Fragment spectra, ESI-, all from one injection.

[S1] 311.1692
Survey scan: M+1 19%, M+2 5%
63.983 <1>
69.103 <1>
134.058 <1>
144.007 <1>
149.098 <15> (C10H13O-)
183.013 <46> (C8H7O3S-)
184.020 <3>
197.028 <3> (C9H9O3S-)
228.151 <1>
246.804 <1>
311.169 <100> (C17H27O3S- precursor)
Result: Ion C17H27O3S-, likely [M-H]- of C17H28O3S; structure open. (p = 0.94). Retention time: 9.5 min. Energy setting: 40.
Structure candidates for C17H28O3S [M-H]-, most likely first: 4-undecan-6-ylbenzenesulfonic acid, CCCCCC(CCCCC)c1ccc(S(=O)(=O)O)cc1, p=0.07; 4-undecan-3-ylbenzenesulfonic acid, CCCCCCCCC(CC)c1ccc(S(=O)(=O)O)cc1, p=0.04; C11-LAS, CCCCCCC(CCCC)c1ccc(S(=O)(=O)O)cc1, p=0.03; something else, p=0.86

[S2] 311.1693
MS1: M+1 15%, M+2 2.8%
79.957 <1>
170.005 <1>
183.013 <44> (C8H7O3S-)
184.021 <4>
197.028 <3> (C9H9O3S-)
303.797 <1>
311.169 <100> (C17H27O3S- precursor)
Result: Ion C17H27O3S-, likely [M-H]- of C17H28O3S; structure open. Class: Benzene and substituted derivatives. (p = 0.99). Retention time: 9.5 min. Energy setting: 40.
Structure candidates for C17H28O3S [M-H]-, most likely first: 4-undecan-3-ylbenzenesulfonic acid, CCCCCCCCC(CC)c1ccc(S(=O)(=O)O)cc1, p=0.13; 4-undecan-6-ylbenzenesulfonic acid, CCCCCC(CCCCC)c1ccc(S(=O)(=O)O)cc1, p=0.11; C11-LAS, CCCCCCC(CCCC)c1ccc(S(=O)(=O)O)cc1, p=0.07; 4-undecan-2-ylbenzenesulfonic acid, CCCCCCCCCC(C)c1ccc(S(=O)(=O)O)cc1, p=0.07; something else, p=0.62

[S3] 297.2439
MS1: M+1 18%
59.014 <74> (C2H3O2-)
74.065 <2>
93.908 <2>
183.013 <4>
208.978 <3>
251.238 <6> (C17H31O-)
297.244 <100> (C18H33O3- precursor)
Result: Ion formula C18H33O3-; adduct and structure open. Class: Fatty Acyls. (p = 1.00). Retention time: 9.7 min. Energy setting: 40.

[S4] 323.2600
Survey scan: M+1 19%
59.014 <100> (C2H3O2-)
63.014 <9>
63.995 <9>
75.958 <9>
89.087 <9>
95.961 <9>
102.910 <8>
108.101 <8>
147.167 <10>
208.980 <9>
303.795 <13>
323.260 <86> (C20H35O3- precursor)
Result: Ion formula C20H35O3-; adduct and structure open. (p = 0.90). Retention time: 9.9 min. Energy setting: 40.

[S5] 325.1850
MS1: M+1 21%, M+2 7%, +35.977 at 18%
76.974 <1>
96.066 <1>
183.013 <45> (C8H7O3S-)
184.020 <4>
197.028 <2>
202.133 <1>
216.010 <2>
255.770 <1>
303.812 <1>
314.258 <1>
325.185 <100> (C18H29O3S- precursor)
Result: Ion C18H29O3S-, likely [M-H]- of C18H30O3S; structure open. (p = 0.97). Retention time: 9.6 min. Energy setting: 40.
Structure candidates for C18H30O3S [M-H]-, most likely first: 4-dodecan-6-ylbenzenesulfonic acid, CCCCCCC(CCCCC)c1ccc(S(=O)(=O)O)cc1, p=0.24; 4-dodecan-3-ylbenzenesulfonic acid, CCCCCCCCCC(CC)c1ccc(S(=O)(=O)O)cc1, p=0.13; 4-dodecan-5-ylbenzenesulfonic acid, CCCCCCCC(CCCC)c1ccc(S(=O)(=O)O)cc1, p=0.11; Dodecylbenzenesulfonic acid, CCCCCCCCCCCCc1ccc(S(=O)(=O)O)cc1, p=0.05; 4-dodecan-4-ylbenzenesulfonic acid, CCCCCCCCC(CCC)c1ccc(S(=O)(=O)O)cc1, p=0.04; something else, p=0.43

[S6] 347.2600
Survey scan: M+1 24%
59.014 <5> (C2H3O2-)
90.976 <6>
94.981 <8>
97.066 <6> (C6H9O-)
129.056 <10> (C6H9O3-)
138.911 <5>
143.072 <62> (C7H11O3-)
198.944 <6>
203.181 <27> (C15H23-)
208.982 <7>
285.259 <17> (C21H33-)
303.799 <8>
329.250 <70> (C22H33O2-)
347.260 <100> (C22H35O3- precursor)
Result: Ion formula C22H35O3-; adduct and structure open. (p = 1.00). Retention time: 9.6 min. Energy setting: 40.

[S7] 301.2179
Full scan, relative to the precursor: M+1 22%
59.014 <15> (C2H3O2-)
72.955 <1>
83.050 <2> (C5H7O-)
86.078 <1>
106.943 <1>
113.072 <1>
121.103 <1>
203.181 <6> (C15H23-)
257.228 <31> (C19H29-)
257.839 <1>
262.146 <1>
271.207 <1>
283.207 <1>
301.218 <100> (C20H29O2- precursor)
Result: Ion formula C20H29O2-; adduct and structure open. Class: Fatty Acyls. Possibly formed in the source. (p = 1.00). Retention time: 9.8 min. Energy setting: 40.

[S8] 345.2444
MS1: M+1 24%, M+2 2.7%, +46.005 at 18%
59.014 <15> (C2H3O2-)
71.050 <56> (C4H7O-)
79.957 <87>
94.981 <10>
101.025 <100> (C4H5O3-)
115.040 <23> (C5H7O3-)
133.103 <16> (C10H13-)
283.244 <22> (C21H31-)
301.255 <13> (C21H33O-)
303.803 <9>
313.257 <9>
327.234 <14> (C22H31O2-)
331.268 <23>
345.245 <60> (C22H33O3- precursor)
Result: Ion formula C22H33O3-; adduct and structure open. (p = 0.92). Retention time: 9.6 min. Energy setting: 40.

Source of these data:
Sample origin: Homo sapiens
Mass spectrometer: Thermo Q Exactive HF-X Orbitrap
Sample metadata: material: monocytes (cultured cells); method: reversed phase C18, negative mode; treatment: untreated control; sample source: Cultured cells; chromatography: Reversed phase; ACQUITY UPLC BEH C18 (100 x 2.1mm,1.7um)
Study: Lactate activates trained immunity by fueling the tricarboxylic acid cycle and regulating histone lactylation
